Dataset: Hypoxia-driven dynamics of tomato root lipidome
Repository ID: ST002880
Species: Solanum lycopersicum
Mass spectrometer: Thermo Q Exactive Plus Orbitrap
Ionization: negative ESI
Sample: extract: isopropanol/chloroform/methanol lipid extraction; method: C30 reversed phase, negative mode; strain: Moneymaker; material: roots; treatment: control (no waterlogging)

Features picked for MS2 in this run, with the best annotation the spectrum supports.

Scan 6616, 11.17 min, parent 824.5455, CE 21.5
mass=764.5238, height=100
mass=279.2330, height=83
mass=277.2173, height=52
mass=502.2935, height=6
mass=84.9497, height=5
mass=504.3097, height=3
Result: phosphatidylcholine; PC 18:2_18:3; C44H78NO8P; [M+HCOO]-.
Peak assignments: 764.5238 = C43H75NO8P- loss of C2H4O2; 502.2935 = C25H45NO7P-; 279.2330 = C18H31O2-; 277.2173 = C18H29O2-

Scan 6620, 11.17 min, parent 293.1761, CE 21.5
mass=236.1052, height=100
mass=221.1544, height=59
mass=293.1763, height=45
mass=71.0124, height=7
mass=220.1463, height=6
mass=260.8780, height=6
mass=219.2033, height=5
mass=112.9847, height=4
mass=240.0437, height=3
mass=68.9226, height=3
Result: C17H25O4-; most likely C17H26O4 as [M-H]-. No structure assigned. (p = 0.99).
Ranked candidates for C17H26O4 [M-H]-: CC(C)(C)C1=CC(O)(CCC(=O)O)C=C(C(C)(C)C)C1=O, p=0.37; CCOC(=O)C1=CC(O)(C(C)(C)C)C(=O)C(C(C)(C)C)=C1, p=0.04; (3,5-ditert-butyl-4-hydroxyphenyl) 3-hydroxypropanoate, CC(C)(C)c1cc(OC(=O)CCO)cc(C(C)(C)C)c1O, p=0.04; none of these, p=0.55
Peak assignments: 293.1763 = C17H25O4- precursor; 236.1052 = C13H16O4-•; 221.1544 = C14H21O2- loss of C3H4O2

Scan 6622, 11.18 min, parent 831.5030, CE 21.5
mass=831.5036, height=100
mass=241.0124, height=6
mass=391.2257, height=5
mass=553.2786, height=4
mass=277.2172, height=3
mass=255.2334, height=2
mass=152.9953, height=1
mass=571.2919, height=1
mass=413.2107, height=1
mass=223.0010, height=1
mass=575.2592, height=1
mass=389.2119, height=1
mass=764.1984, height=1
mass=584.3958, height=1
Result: [M-H]- of PI 16:0_18:3, C43H77O13P (rule-based lipid annotation).
Peak assignments: 831.5036 = C43H76O13P- precursor; 553.2786 = C25H46O11P-; 413.2107 = C21H34O6P-; 391.2257 = C19H36O6P-; 389.2119 = C26H29O3-; 277.2172 = C18H29O2-; 255.2334 = C16H31O2-; 241.0124 = C6H10O8P-; 223.0010 = C6H8O7P-; 152.9953 = C3H6O5P-

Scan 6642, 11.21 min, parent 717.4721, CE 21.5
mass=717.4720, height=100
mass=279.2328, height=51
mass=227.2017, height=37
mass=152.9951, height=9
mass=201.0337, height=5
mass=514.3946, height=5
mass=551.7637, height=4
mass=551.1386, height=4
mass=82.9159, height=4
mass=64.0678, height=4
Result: Fragments are those of a phosphatidylglycerol (or its isomer BMP). Mass fits PG 14:0_18:2, C38H71O10P, as [M-H]-.
Peak assignments: 717.4720 = C38H70O10P- precursor; 279.2328 = C18H31O2-; 227.2017 = C14H27O2-; 152.9951 = C3H6O5P-

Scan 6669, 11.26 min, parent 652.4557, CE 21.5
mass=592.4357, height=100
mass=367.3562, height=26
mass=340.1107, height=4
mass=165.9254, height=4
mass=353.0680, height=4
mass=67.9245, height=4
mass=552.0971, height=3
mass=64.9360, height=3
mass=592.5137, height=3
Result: [M+HCOO]- of LPC 24:0, C32H66NO7P (rule-based lipid annotation).
Peak assignments: 592.4357 = C31H63NO7P- loss of C2H4O2

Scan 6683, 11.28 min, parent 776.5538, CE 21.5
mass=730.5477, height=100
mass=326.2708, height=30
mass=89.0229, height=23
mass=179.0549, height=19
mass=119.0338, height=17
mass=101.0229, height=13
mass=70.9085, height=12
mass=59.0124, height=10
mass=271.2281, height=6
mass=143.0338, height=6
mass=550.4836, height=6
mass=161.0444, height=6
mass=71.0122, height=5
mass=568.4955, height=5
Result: Ion formula C41H78NO12-; adduct and structure open. (p = 0.99).
Peak assignments: 730.5477 = C40H76NO10- loss of CH2O2; 568.4955 = C34H66NO5-; 550.4836 = C34H64NO4-; 326.2708 = C19H36NO3-; 271.2281 = C16H31O3-

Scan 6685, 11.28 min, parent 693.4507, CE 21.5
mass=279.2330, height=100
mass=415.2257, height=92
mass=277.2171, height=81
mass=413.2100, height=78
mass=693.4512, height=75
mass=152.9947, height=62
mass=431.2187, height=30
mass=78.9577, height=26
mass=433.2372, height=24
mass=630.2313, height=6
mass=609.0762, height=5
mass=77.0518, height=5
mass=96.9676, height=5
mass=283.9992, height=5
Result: Level 3: PA 18:2_18:3 | C39H67O8P | [M-H]-.
Peak assignments: 693.4512 = C39H66O8P- precursor; 415.2257 = C21H36O6P-; 413.2100 = C21H34O6P-; 279.2330 = C18H31O2-; 277.2171 = C18H29O2-

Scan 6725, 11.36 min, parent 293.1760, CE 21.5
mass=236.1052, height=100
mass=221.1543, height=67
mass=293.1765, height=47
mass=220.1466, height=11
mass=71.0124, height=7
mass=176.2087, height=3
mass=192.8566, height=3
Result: C17H25O4-; most likely C17H26O4 as [M-H]-. No structure assigned. (p = 0.99).
Ranked candidates for C17H26O4 [M-H]-: CC(C)(C)C1=CC(O)(CCC(=O)O)C=C(C(C)(C)C)C1=O, p=0.37; CCOC(=O)C1=CC(O)(C(C)(C)C)C(=O)C(C(C)(C)C)=C1, p=0.04; (3,5-ditert-butyl-4-hydroxyphenyl) 3-hydroxypropanoate, CC(C)(C)c1cc(OC(=O)CCO)cc(C(C)(C)C)c1O, p=0.04; none of these, p=0.55
Peak assignments: 293.1765 = C17H25O4- precursor; 236.1052 = C13H16O4-•; 221.1543 = C14H21O2- loss of C3H4O2; 220.1466 = C14H20O2-•

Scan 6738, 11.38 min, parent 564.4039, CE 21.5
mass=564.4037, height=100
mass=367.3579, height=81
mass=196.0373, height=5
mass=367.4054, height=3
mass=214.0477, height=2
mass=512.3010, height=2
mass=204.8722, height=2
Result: LPE 24:0, C29H60NO7P, [M-H]-; lysophosphatidylethanolamine by its class-specific fragments.
Peak assignments: 564.4037 = C29H59NO7P- precursor; 367.3579 = C24H47O2-; 196.0373 = C5H11NO5P-

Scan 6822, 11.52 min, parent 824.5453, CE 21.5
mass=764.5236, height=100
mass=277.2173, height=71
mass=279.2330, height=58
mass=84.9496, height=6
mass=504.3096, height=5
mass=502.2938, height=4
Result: Level 3: PC 18:2_18:3 | C44H78NO8P | [M+HCOO]-.
Peak assignments: 764.5236 = C43H75NO8P- loss of C2H4O2; 504.3096 = C25H47NO7P-; 279.2330 = C18H31O2-; 277.2173 = C18H29O2-

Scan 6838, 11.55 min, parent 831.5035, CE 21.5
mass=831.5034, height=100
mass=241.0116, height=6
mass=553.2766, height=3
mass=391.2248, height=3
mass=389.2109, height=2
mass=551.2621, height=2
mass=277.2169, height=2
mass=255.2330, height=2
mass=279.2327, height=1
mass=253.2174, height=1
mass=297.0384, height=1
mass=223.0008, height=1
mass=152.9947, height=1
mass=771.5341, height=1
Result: [M-H]- of PI 34:3, C43H77O13P (rule-based lipid annotation).
Peak assignments: 831.5034 = C43H76O13P- precursor; 553.2766 = C25H46O11P-; 551.2621 = C25H44O11P-; 391.2248 = C19H36O6P-; 389.2109 = C19H34O6P-; 297.0384 = C9H14O9P-; 279.2327 = C18H31O2-; 277.2169 = C18H29O2-; 255.2330 = C16H31O2-; 253.2174 = C16H29O2-; 241.0116 = C6H10O8P-; 223.0008 = C6H8O7P-

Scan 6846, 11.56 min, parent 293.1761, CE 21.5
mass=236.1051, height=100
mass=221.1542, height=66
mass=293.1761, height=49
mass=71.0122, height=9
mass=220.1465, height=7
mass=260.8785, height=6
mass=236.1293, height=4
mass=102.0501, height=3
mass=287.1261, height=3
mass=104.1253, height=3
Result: C17H25O4-; most likely C17H26O4 as [M-H]-. No structure assigned. (p = 0.99).
Ranked candidates for C17H26O4 [M-H]-: CC(C)(C)C1=CC(O)(CCC(=O)O)C=C(C(C)(C)C)C1=O, p=0.37; CCOC(=O)C1=CC(O)(C(C)(C)C)C(=O)C(C(C)(C)C)=C1, p=0.04; (3,5-ditert-butyl-4-hydroxyphenyl) 3-hydroxypropanoate, CC(C)(C)c1cc(OC(=O)CCO)cc(C(C)(C)C)c1O, p=0.04; none of these, p=0.55
Peak assignments: 293.1761 = C17H25O4- precursor; 236.1051 = C13H16O4-•; 221.1542 = C14H21O2- loss of C3H4O2

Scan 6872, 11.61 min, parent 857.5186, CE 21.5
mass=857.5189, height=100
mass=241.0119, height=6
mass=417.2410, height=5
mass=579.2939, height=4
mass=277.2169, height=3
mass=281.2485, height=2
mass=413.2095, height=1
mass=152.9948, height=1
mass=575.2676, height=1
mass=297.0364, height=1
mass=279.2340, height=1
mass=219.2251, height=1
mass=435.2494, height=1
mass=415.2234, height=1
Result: phosphatidylinositol; PI 18:1_18:3; C45H79O13P; [M-H]-.
Peak assignments: 857.5189 = C45H78O13P- precursor; 579.2939 = C27H48O11P-; 417.2410 = C21H38O6P-; 413.2095 = C21H34O6P-; 281.2485 = C18H33O2-; 277.2169 = C18H29O2-; 241.0119 = C6H10O8P-; 152.9948 = C3H6O5P-

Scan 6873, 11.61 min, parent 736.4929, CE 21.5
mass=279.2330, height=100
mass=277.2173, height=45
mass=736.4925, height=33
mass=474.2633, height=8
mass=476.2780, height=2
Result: phosphatidylethanolamine; PE 18:2_18:3; C41H72NO8P; [M-H]-.
Peak assignments: 736.4925 = C41H71NO8P- precursor; 474.2633 = C23H41NO7P-; 279.2330 = C18H31O2-; 277.2173 = C18H29O2-

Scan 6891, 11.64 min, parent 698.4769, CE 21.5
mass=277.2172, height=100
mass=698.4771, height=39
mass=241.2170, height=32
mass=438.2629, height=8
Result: phosphatidylethanolamine; PE 15:0_18:3; C38H70NO8P; [M-H]-.
Peak assignments: 698.4771 = C38H69NO8P- precursor; 438.2629 = C20H41NO7P-; 277.2172 = C18H29O2-; 241.2170 = C15H29O2-

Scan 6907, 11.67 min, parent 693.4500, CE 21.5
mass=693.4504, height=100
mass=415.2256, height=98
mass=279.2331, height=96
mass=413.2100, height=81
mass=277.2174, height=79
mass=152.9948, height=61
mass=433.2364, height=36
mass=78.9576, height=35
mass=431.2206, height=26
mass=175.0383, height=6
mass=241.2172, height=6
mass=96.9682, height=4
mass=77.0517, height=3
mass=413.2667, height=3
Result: Head-group and chain ions give phosphatidic acid: PA 18:2_18:3, C39H67O8P, [M-H]-.
Peak assignments: 693.4504 = C39H66O8P- precursor; 433.2364 = C21H38O7P-; 431.2206 = C21H36O7P-; 415.2256 = C21H36O6P-; 413.2100 = C21H34O6P-; 279.2331 = C18H31O2-; 277.2174 = C18H29O2-; 241.2172 = C15H29O2-; 175.0383 = C3H12O6P-

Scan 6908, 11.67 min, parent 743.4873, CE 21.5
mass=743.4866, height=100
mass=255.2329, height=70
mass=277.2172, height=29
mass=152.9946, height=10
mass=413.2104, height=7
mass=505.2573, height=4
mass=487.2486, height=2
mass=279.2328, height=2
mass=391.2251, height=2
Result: Lipid: PG 16:0_18:3 (C40H73O10P, [M-H]-).
Peak assignments: 743.4866 = C40H72O10P- precursor; 505.2573 = C24H42O9P-; 413.2104 = C21H34O6P-; 277.2172 = C18H29O2-; 255.2329 = C16H31O2-

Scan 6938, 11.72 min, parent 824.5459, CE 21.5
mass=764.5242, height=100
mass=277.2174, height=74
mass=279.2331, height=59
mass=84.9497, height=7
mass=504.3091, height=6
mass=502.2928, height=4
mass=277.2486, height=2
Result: phosphatidylcholine; PC 18:2_18:3; C44H78NO8P; [M+HCOO]-.
Peak assignments: 764.5242 = C43H75NO8P- loss of C2H4O2; 504.3091 = C25H47NO7P-; 279.2331 = C18H31O2-; 277.2174 = C18H29O2-

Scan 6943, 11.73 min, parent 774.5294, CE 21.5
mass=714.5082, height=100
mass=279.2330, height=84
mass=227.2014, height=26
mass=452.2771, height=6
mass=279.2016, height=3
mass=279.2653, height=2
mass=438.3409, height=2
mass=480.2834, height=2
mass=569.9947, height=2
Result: [M+HCOO]- of PC 14:0_18:2, C40H76NO8P (rule-based lipid annotation).
Peak assignments: 714.5082 = C39H73NO8P- loss of C2H4O2; 452.2771 = C21H43NO7P-; 279.2330 = C18H31O2-; 227.2014 = C14H27O2-

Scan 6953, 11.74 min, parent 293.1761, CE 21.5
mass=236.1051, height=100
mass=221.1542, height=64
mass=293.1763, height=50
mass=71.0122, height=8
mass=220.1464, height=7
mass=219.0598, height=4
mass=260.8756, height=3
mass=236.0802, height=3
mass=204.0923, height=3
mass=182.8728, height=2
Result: C17H25O4-; most likely C17H26O4 as [M-H]-. No structure assigned. (p = 0.99).
Ranked candidates for C17H26O4 [M-H]-: CC(C)(C)C1=CC(O)(CCC(=O)O)C=C(C(C)(C)C)C1=O, p=0.37; CCOC(=O)C1=CC(O)(C(C)(C)C)C(=O)C(C(C)(C)C)=C1, p=0.04; (3,5-ditert-butyl-4-hydroxyphenyl) 3-hydroxypropanoate, CC(C)(C)c1cc(OC(=O)CCO)cc(C(C)(C)C)c1O, p=0.04; none of these, p=0.55
Peak assignments: 293.1763 = C17H25O4- precursor; 236.1051 = C13H16O4-•; 221.1542 = C14H21O2- loss of C3H4O2
